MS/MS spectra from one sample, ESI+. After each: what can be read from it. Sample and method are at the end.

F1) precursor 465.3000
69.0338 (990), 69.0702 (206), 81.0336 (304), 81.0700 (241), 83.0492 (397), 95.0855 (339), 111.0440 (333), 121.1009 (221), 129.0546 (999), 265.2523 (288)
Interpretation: Precursor ion composition C30H41O4+; no structure assigned. Retention time: 7.6 min.
Peaks:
- 69.0338 C4H5O+
- 69.0702 C5H9+
- 81.0336 C5H5O+
- 81.0700 C6H9+
- 83.0492 C5H7O+
- 95.0855 C7H11+
- 111.0440 C6H7O2+
- 121.1009 C9H13+
- 129.0546 C6H9O3+
- 265.2523 C18H33O+

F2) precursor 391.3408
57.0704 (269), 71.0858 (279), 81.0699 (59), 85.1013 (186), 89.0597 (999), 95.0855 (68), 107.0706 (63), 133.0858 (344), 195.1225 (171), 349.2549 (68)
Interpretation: Ion formula C22H47O5+; adduct and structure open. Likely class: Organooxygen compounds. Retention time: 8.0 min.
Peaks:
- 57.0704 C4H9+
- 71.0858 C5H11+
- 81.0699 C6H9+
- 85.1013 C6H13+
- 95.0855 C7H11+
- 107.0706 C4H11O3+
- 195.1225 C8H19O5+

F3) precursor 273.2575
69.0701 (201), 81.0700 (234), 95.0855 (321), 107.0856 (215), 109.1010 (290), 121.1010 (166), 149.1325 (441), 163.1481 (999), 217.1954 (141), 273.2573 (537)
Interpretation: Ion formula C20H33+; adduct and structure open. Retention time: 8.2 min.
Peaks:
- 69.0701 C5H9+
- 81.0700 C6H9+
- 95.0855 C7H11+
- 107.0856 C8H11+
- 109.1010 C8H13+
- 121.1010 C9H13+
- 149.1325 C11H17+
- 163.1481 C12H19+
- 217.1954 C16H25+ (C4H8 lost)
- 273.2573 precursor

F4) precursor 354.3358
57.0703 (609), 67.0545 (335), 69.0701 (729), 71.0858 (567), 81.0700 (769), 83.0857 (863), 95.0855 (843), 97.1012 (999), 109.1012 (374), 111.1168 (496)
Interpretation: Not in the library, but it fragments like FA 22:1 amide offset by +15.9949 = +O. Formula C22H43NO2, [M+H]+. The link is tentative. Retention time: 7.9 min.
Peaks:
- 57.0703 C4H9+
- 67.0545 C5H7+
- 69.0701 C5H9+
- 71.0858 C5H11+
- 81.0700 C6H9+
- 83.0857 C6H11+
- 95.0855 C7H11+
- 97.1012 C7H13+
- 109.1012 C8H13+
- 111.1168 C8H15+

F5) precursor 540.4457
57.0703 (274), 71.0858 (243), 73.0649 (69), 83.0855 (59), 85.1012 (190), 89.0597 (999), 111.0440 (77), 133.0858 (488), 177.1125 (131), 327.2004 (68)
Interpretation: Ion C28H62NO8+, likely [M+NH4]+ of C28H58O8; structure open. Likely class: Organooxygen compounds. Retention time: 7.9 min.
Peaks:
- 57.0703 C4H9+
- 71.0858 C5H11+
- 73.0649 C4H9O+
- 83.0855 C6H11+
- 85.1012 C6H13+
- 111.0440 C6H7O2+
- 327.2004 C14H31O8+
Candidates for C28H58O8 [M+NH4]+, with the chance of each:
- CCCCCCCCCCCCCCOCCOCCOCCOCCOCCOCCOCCO 0.48
- other 0.52

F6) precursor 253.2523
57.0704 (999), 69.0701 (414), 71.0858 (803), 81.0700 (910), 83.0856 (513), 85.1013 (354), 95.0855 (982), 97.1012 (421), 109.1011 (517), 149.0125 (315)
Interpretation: Ion formula C17H33O+; adduct and structure open. Retention time: 8.2 min.
Peaks:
- 57.0704 C4H9+
- 69.0701 C5H9+
- 71.0858 C5H11+
- 81.0700 C6H9+
- 83.0856 C6H11+
- 85.1013 C6H13+
- 95.0855 C7H11+
- 97.1012 C7H13+
- 109.1011 C8H13+

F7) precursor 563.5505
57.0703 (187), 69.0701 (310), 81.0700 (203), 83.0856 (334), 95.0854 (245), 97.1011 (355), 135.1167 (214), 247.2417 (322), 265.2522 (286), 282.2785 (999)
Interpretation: Ion formula C36H71N2O2+; adduct and structure open. Likely class: Fatty Acyls. Retention time: 7.8 min.
Peaks:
- 57.0703 C4H9+
- 69.0701 C5H9+
- 81.0700 C6H9+
- 83.0856 C6H11+
- 95.0854 C7H11+
- 97.1011 C7H13+
- 135.1167 C10H15+
- 247.2417 C18H31+
- 265.2522 C18H33O+
- 282.2785 C18H36NO+

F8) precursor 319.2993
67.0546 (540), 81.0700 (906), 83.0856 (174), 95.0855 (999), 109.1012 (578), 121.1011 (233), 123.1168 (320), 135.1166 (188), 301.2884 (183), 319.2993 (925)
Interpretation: Ion formula C22H39O+; adduct and structure open. Likely class: Fatty Acyls. Retention time: 7.7 min.
Peaks:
- 67.0546 C5H7+
- 81.0700 C6H9+
- 83.0856 C6H11+
- 95.0855 C7H11+
- 109.1012 C8H13+
- 121.1011 C9H13+
- 123.1168 C9H15+
- 135.1166 C10H15+
- 301.2884 C22H37+ (H2O lost)
- 319.2993 precursor

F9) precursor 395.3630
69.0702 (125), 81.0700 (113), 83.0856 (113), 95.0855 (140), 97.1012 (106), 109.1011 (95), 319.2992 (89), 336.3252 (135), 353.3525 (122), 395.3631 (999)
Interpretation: Tentative composition C24H47N2O2+. Retention time: 7.9 min.
Peaks:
- 69.0702 C5H9+
- 81.0700 C6H9+
- 83.0856 C6H11+
- 95.0855 C7H11+
- 97.1012 C7H13+
- 109.1011 C8H13+
- 319.2992 C22H39O+ (C2H8N2O lost)
- 336.3252 C22H42NO+ (C2H5NO lost)
- 353.3525 C22H45N2O+ (C2H2O lost)
- 395.3631 precursor

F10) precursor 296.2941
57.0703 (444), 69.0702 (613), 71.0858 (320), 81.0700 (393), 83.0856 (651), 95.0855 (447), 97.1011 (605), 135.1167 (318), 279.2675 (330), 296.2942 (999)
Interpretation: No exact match. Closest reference: FA 22:1 amide ([M+H]+ 338.3417), shifted by -42.0470 (-C3H6). Formula C19H37NO, [M+H]+. Likely change: C3H6 fewer (shorter chain). Retention time: 8.1 min.
Peaks:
- 57.0703 C4H9+
- 69.0702 C5H9+
- 71.0858 C5H11+
- 81.0700 C6H9+
- 83.0856 C6H11+
- 95.0855 C7H11+
- 97.1011 C7H13+
- 135.1167 C10H15+
- 279.2675 C19H35O+ (NH3 lost)
- 296.2942 precursor

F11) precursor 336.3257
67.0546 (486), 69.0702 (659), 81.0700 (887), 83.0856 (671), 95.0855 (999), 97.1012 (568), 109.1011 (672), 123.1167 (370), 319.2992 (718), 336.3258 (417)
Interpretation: Ion formula C22H42NO+; adduct and structure open. Retention time: 7.7 min.
Peaks:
- 67.0546 C5H7+
- 69.0702 C5H9+
- 81.0700 C6H9+
- 83.0856 C6H11+
- 95.0855 C7H11+
- 97.1012 C7H13+
- 109.1011 C8H13+
- 123.1167 C9H15+
- 319.2992 C22H39O+ (NH3 lost)
- 336.3258 precursor

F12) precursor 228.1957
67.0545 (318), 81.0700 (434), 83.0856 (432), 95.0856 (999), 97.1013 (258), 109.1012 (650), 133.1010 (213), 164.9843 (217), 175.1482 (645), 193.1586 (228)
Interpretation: Ion formula C13H26NO2+; adduct and structure open. Likely class: Fatty Acyls. Retention time: 8.2 min.
Peaks:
- 67.0545 C5H7+
- 81.0700 C6H9+
- 83.0856 C6H11+
- 95.0856 C7H11+
- 97.1013 C7H13+
- 109.1012 C8H13+
- 133.1010 C10H13+ (C3H13NO2 lost)
- 175.1482 C13H19+ (2 H2O + NH3 lost)
- 193.1586 C13H21O+ (H2O + NH3 lost)

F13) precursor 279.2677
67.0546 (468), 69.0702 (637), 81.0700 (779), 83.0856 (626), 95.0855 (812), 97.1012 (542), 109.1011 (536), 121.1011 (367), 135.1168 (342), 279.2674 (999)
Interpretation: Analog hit: FA 18:1 | [M+H-H2O]+ | delta +14.0157 | +CH2. Ion formula C19H35O+. Likely change: one more CH2 (methylated form or homolog). May be an in-source fragment of F10. Retention time: 8.1 min.
Peaks:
- 67.0546 C5H7+
- 69.0702 C5H9+
- 81.0700 C6H9+
- 83.0856 C6H11+
- 95.0855 C7H11+
- 97.1012 C7H13+
- 109.1011 C8H13+
- 121.1011 C9H13+
- 135.1168 C10H15+
- 279.2674 precursor

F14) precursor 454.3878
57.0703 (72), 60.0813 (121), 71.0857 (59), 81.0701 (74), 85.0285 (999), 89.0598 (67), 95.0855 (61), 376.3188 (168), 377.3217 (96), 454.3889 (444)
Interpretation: Ion formula C27H52NO4+; adduct and structure open. Likely class: Fatty Acyls. Retention time: 7.7 min.
Peaks:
- 57.0703 C4H9+
- 60.0813 C3H10N+
- 71.0857 C5H11+
- 81.0701 C6H9+
- 85.0285 C4H5O2+
- 95.0855 C7H11+
- 454.3889 precursor

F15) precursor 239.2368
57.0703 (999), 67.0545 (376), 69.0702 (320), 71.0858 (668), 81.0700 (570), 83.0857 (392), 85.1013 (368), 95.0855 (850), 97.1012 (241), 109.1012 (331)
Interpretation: Ion formula C16H31O+; adduct and structure open. Likely class: Fatty Acyls. Retention time: 7.7 min.
Peaks:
- 57.0703 C4H9+
- 67.0545 C5H7+
- 69.0702 C5H9+
- 71.0858 C5H11+
- 81.0700 C6H9+
- 83.0857 C6H11+
- 85.1013 C6H13+
- 95.0855 C7H11+
- 97.1012 C7H13+
- 109.1012 C8H13+

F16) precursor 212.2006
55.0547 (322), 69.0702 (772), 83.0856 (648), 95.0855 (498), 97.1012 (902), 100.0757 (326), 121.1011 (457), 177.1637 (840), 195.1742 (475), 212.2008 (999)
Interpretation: Ion formula C13H26NO+; adduct and structure open. Retention time: 7.8 min.
Peaks:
- 55.0547 C4H7+
- 69.0702 C5H9+
- 83.0856 C6H11+
- 95.0855 C7H11+
- 97.1012 C7H13+
- 100.0757 C5H10NO+
- 177.1637 C13H21+ (H2O + NH3 lost)
- 195.1742 C13H23O+ (NH3 lost)
- 212.2008 precursor

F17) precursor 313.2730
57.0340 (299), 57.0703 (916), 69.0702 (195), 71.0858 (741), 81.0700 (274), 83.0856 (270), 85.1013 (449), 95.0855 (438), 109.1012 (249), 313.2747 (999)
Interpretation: Ion formula C19H37O3+; adduct and structure open. Likely class: Glycerolipids. Retention time: 7.6 min.
Peaks:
- 57.0340 C3H5O+
- 57.0703 C4H9+
- 69.0702 C5H9+
- 71.0858 C5H11+
- 81.0700 C6H9+
- 83.0856 C6H11+
- 85.1013 C6H13+
- 95.0855 C7H11+
- 109.1012 C8H13+
- 313.2747 precursor

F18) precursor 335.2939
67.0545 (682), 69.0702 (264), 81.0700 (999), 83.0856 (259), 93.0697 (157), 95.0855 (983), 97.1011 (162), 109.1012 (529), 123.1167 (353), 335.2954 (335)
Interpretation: Ion formula C22H39O2+; adduct and structure open. Likely class: Fatty Acyls. Retention time: 8.1 min.
Peaks:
- 67.0545 C5H7+
- 69.0702 C5H9+
- 81.0700 C6H9+
- 83.0856 C6H11+
- 93.0697 C7H9+
- 95.0855 C7H11+
- 97.1011 C7H13+
- 109.1012 C8H13+
- 123.1167 C9H15+
- 335.2954 precursor

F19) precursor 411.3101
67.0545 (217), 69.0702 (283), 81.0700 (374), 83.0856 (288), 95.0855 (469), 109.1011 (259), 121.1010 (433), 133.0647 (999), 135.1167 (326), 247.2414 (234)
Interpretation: Ion formula C24H43O5+; adduct and structure open. Retention time: 8.0 min.
Peaks:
- 67.0545 C5H7+
- 69.0702 C5H9+
- 81.0700 C6H9+
- 83.0856 C6H11+
- 95.0855 C7H11+
- 109.1011 C8H13+
- 121.1010 C9H13+
- 133.0647 C9H9O+
- 135.1167 C10H15+
- 247.2414 C18H31+
Candidates, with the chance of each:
- CCCCCCCCC=CCCCCCCCC(=O)OC1COC2C(O)COC12 as [M+H]+ 0.11
- Sorbitan monooleate, CCCCCCCCC=CCCCCCCCC(=O)OCC(O)C1OCC(O)C1O as [M+H-H2O]+ 0.07
- CCCCCCCCC=CCCCCCCCC(=O)OCC1(CO)CCC(=O)O1 as [M+H]+ 0.04
- other 0.78

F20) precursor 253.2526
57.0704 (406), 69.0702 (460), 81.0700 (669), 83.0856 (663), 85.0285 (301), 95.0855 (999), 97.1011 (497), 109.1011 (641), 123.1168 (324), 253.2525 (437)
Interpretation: Ion formula C17H33O+; adduct and structure open. Retention time: 7.6 min.
Peaks:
- 57.0704 C4H9+
- 69.0702 C5H9+
- 81.0700 C6H9+
- 83.0856 C6H11+
- 95.0855 C7H11+
- 97.1011 C7H13+
- 109.1011 C8H13+
- 123.1168 C9H15+
- 253.2525 precursor

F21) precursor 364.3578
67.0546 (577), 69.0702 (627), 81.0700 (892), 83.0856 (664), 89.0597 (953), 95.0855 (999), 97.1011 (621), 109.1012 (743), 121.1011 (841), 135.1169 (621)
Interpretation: Ion formula C24H46NO+; adduct and structure open. Retention time: 8.0 min.
Peaks:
- 67.0546 C5H7+
- 69.0702 C5H9+
- 81.0700 C6H9+
- 83.0856 C6H11+
- 95.0855 C7H11+
- 97.1011 C7H13+
- 109.1012 C8H13+
- 121.1011 C9H13+
- 135.1169 C10H15+

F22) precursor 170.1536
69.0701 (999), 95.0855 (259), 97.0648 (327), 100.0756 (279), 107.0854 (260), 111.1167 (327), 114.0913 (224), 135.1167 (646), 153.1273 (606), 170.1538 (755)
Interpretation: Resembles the [M+H-H2O]+ spectrum of 10-Hydroxydecanoic acid (O=C(O)CCCCCCCCCO, m/z 171.1380); the precursor differs by +HN -O. That gives C10H20NO+. Suggests O replaced by NH (such as acid to amide). The link is tentative. Retention time: 7.8 min.
Peaks:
- 69.0701 C5H9+
- 95.0855 C7H11+ (C3H9NO lost)
- 97.0648 C6H9O+ (C4H11N lost)
- 100.0756 C5H10NO+ (C5H10 lost)
- 107.0854 C8H11+ (C2H9NO lost)
- 111.1167 C8H15+ (C2H5NO lost)
- 114.0913 C6H12NO+ (C4H8 lost)
- 135.1167 C10H15+ (H2O + NH3 lost)
- 153.1273 C10H17O+ (NH3 lost)
- 170.1538 precursor

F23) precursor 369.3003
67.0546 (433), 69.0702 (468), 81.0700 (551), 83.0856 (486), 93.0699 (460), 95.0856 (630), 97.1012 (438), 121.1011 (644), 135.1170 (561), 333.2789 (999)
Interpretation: Ion formula C22H41O4+; adduct and structure open. Retention time: 7.7 min.
Peaks:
- 67.0546 C5H7+
- 69.0702 C5H9+
- 81.0700 C6H9+
- 83.0856 C6H11+
- 93.0699 C7H9+
- 95.0856 C7H11+
- 97.1012 C7H13+
- 121.1011 C9H13+
- 135.1170 C10H15+
- 333.2789 C22H37O2+ (2 H2O lost)

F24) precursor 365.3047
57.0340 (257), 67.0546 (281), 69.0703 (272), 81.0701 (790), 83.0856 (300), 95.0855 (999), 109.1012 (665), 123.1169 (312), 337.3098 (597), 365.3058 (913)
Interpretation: Ion formula C23H41O3+; adduct and structure open. Retention time: 7.7 min.
Peaks:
- 57.0340 C3H5O+
- 67.0546 C5H7+
- 69.0703 C5H9+
- 81.0701 C6H9+
- 83.0856 C6H11+
- 95.0855 C7H11+
- 109.1012 C8H13+
- 123.1169 C9H15+
- 337.3098 C22H41O2+ (CO lost)
- 365.3058 precursor

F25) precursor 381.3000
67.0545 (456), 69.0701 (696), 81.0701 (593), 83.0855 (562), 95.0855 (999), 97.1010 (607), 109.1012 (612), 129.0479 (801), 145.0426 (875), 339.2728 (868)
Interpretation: Ion formula C23H41O4+; adduct and structure open. Retention time: 8.0 min.
Peaks:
- 67.0545 C5H7+
- 69.0701 C5H9+
- 81.0701 C6H9+
- 83.0855 C6H11+
- 95.0855 C7H11+
- 97.1010 C7H13+
- 109.1012 C8H13+

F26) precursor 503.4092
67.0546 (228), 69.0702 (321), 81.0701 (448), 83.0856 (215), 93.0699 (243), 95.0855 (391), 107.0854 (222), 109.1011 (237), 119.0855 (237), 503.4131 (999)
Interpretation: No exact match. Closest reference: Panaxatriol, CC1(C)CCCC(C)(C2CCC3(C)C2C(O)CC2C4(C)CCC(O)C(C)(C)C4C(O)CC23C)O1 ([M+H-H2O]+ 459.3833), shifted by +44.0262 (+C2H4O). Ion formula C32H55O4+. The link is tentative. Retention time: 7.9 min.
Peaks:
- 67.0546 C5H7+
- 69.0702 C5H9+
- 81.0701 C6H9+
- 83.0856 C6H11+
- 93.0699 C7H9+
- 95.0855 C7H11+
- 107.0854 C8H11+
- 109.1011 C8H13+
- 119.0855 C9H11+
- 503.4131 precursor

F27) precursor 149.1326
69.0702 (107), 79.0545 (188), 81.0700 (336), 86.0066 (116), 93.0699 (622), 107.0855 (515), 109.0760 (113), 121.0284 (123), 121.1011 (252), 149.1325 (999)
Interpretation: Ion formula C11H17+; adduct and structure open. Retention time: 7.9 min.
Peaks:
- 69.0702 C5H9+ (C6H8 lost)
- 79.0545 C6H7+ (C5H10 lost)
- 81.0700 C6H9+ (C5H8 lost)
- 93.0699 C7H9+ (C4H8 lost)
- 107.0855 C8H11+ (C3H6 lost)
- 121.1011 C9H13+ (C2H4 lost)
- 149.1325 precursor

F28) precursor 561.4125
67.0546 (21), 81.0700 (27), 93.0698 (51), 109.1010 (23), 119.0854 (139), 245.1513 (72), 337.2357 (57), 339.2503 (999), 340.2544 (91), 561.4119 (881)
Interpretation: Ion C32H58NaO6+, likely [M+Na]+ of C32H58O6; structure open. Retention time: 8.1 min.
Peaks:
- 93.0698 C7H9+
- 119.0854 C9H11+
- 245.1513 C14H22NaO2+
- 337.2357 C18H34NaO4+
- 339.2503 C18H36NaO4+
- 561.4119 precursor

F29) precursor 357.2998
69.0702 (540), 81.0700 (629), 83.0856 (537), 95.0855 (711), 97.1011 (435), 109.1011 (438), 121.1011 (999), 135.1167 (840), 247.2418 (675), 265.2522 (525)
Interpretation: Lipid MG 18:1 (C21H40O4, [M+H]+); chains and positions are not fixed. Retention time: 7.9 min.
Peaks:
- 69.0702 C5H9+
- 81.0700 C6H9+
- 83.0856 C6H11+
- 95.0855 C7H11+
- 97.1011 C7H13+
- 109.1011 C8H13+
- 121.1011 C9H13+
- 135.1167 C10H15+
- 247.2418 C18H31+
- 265.2522 C18H33O+ (C3H8O3 lost)

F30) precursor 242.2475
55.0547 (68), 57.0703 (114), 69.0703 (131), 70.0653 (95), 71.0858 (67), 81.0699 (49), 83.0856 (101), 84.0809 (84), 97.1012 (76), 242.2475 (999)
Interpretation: Ion C15H32NO+, likely [M+H]+ of C15H31NO; structure open. Retention time: 8.1 min.
Peaks:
- 55.0547 C4H7+
- 57.0703 C4H9+
- 69.0703 C5H9+
- 70.0653 C4H8N+
- 71.0858 C5H11+
- 81.0699 C6H9+
- 83.0856 C6H11+
- 84.0809 C5H10N+
- 97.1012 C7H13+
- 242.2475 precursor

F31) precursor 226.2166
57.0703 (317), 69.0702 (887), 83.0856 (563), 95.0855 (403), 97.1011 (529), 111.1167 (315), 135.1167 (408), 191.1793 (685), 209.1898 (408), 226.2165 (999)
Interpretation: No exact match. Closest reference: FA 18:1 amide ([M+H]+ 282.2791), shifted by -56.0626 (-C4H8). That gives C14H27NO ([M+H]+). Suggests C4H8 fewer (shorter chain). Retention time: 7.8 min.
Peaks:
- 57.0703 C4H9+
- 69.0702 C5H9+
- 83.0856 C6H11+
- 95.0855 C7H11+
- 97.1011 C7H13+
- 111.1167 C8H15+
- 191.1793 C14H23+ (H2O + NH3 lost)
- 209.1898 C14H25O+ (NH3 lost)
- 226.2165 precursor

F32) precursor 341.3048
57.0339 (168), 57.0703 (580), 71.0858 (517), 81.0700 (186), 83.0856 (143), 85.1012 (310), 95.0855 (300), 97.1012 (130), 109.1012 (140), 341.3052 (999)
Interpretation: Ion formula C21H41O3+; adduct and structure open. Likely class: Glycerolipids. Retention time: 8.1 min.
Peaks:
- 57.0339 C3H5O+
- 57.0703 C4H9+
- 71.0858 C5H11+
- 81.0700 C6H9+
- 83.0856 C6H11+
- 85.1012 C6H13+
- 95.0855 C7H11+
- 97.1012 C7H13+
- 109.1012 C8H13+
- 341.3052 precursor

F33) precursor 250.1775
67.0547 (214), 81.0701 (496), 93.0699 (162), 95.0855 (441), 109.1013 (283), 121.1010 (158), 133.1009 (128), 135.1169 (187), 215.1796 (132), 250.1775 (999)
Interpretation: Ion formula C13H25NNaO2+; adduct and structure open. This ion alone may not settle the call. Retention time: 8.2 min.
Peaks:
- 67.0547 C5H7+
- 81.0701 C6H9+
- 93.0699 C7H9+
- 95.0855 C7H11+
- 109.1013 C8H13+
- 121.1010 C9H13+
- 133.1009 C10H13+
- 135.1169 C10H15+
- 250.1775 precursor

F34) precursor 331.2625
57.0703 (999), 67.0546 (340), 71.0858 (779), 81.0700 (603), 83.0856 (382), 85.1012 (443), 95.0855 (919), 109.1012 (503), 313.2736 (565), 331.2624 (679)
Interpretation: Ion formula C22H35O2+; adduct and structure open. Retention time: 8.0 min.
Peaks:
- 57.0703 C4H9+
- 67.0546 C5H7+
- 71.0858 C5H11+
- 81.0700 C6H9+
- 83.0856 C6H11+
- 85.1012 C6H13+
- 95.0855 C7H11+
- 109.1012 C8H13+
- 331.2624 precursor

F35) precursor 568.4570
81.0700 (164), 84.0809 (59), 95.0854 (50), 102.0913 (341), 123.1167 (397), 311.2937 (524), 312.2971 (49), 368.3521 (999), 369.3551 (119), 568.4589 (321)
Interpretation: Ion formula C33H62NO6+; adduct and structure open. Likely class: Fatty Acyls. Retention time: 8.1 min.
Peaks:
- 81.0700 C6H9+
- 84.0809 C5H10N+
- 95.0854 C7H11+
- 102.0913 C5H12NO+
- 123.1167 C9H15+
- 311.2937 C20H39O2+
- 368.3521 C23H46NO2+
- 568.4589 precursor

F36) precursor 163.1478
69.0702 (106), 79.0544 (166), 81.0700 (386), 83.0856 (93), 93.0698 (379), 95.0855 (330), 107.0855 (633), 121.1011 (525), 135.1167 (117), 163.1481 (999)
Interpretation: Ion formula C12H19+; adduct and structure open. Retention time: 7.8 min.
Peaks:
- 69.0702 C5H9+ (C7H10 lost)
- 79.0544 C6H7+ (C6H12 lost)
- 81.0700 C6H9+ (C6H10 lost)
- 83.0856 C6H11+ (C6H8 lost)
- 93.0698 C7H9+ (C5H10 lost)
- 95.0855 C7H11+ (C5H8 lost)
- 107.0855 C8H11+ (C4H8 lost)
- 121.1011 C9H13+ (C3H6 lost)
- 135.1167 C10H15+ (C2H4 lost)
- 163.1481 precursor

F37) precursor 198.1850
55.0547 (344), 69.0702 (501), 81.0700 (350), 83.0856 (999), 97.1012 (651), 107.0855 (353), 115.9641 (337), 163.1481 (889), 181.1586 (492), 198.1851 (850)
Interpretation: Ion formula C12H24NO+; adduct and structure open. Retention time: 7.8 min.
Peaks:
- 55.0547 C4H7+
- 69.0702 C5H9+
- 81.0700 C6H9+
- 83.0856 C6H11+
- 97.1012 C7H13+
- 107.0855 C8H11+ (C4H13NO lost)
- 163.1481 C12H19+ (H2O + NH3 lost)
- 181.1586 C12H21O+ (NH3 lost)
- 198.1851 precursor

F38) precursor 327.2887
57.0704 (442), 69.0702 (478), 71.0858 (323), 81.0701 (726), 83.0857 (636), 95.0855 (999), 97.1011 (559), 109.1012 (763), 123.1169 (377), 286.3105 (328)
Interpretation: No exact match. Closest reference: MG 18:1 ([M+H-H2O]+ 339.2894), shifted by -12.0000 (-C). Ion formula C20H39O3+. Treat the relationship as a lead only. Retention time: 7.7 min.
Peaks:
- 57.0704 C4H9+
- 69.0702 C5H9+
- 71.0858 C5H11+
- 81.0701 C6H9+
- 83.0857 C6H11+
- 95.0855 C7H11+
- 97.1011 C7H13+
- 109.1012 C8H13+
- 123.1169 C9H15+

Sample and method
Source: Mus musculus
MS platform: Q Exactive
Preparation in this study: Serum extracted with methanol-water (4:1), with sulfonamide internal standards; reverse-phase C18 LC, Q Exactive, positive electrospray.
This injection: extract: methanol-water (4:1); material: serum; method: C18 reverse phase, positive mode, Q Exactive; treatment: sleep deprivation; strain: C57BL/6N
Data set: ONR Primary - plasma
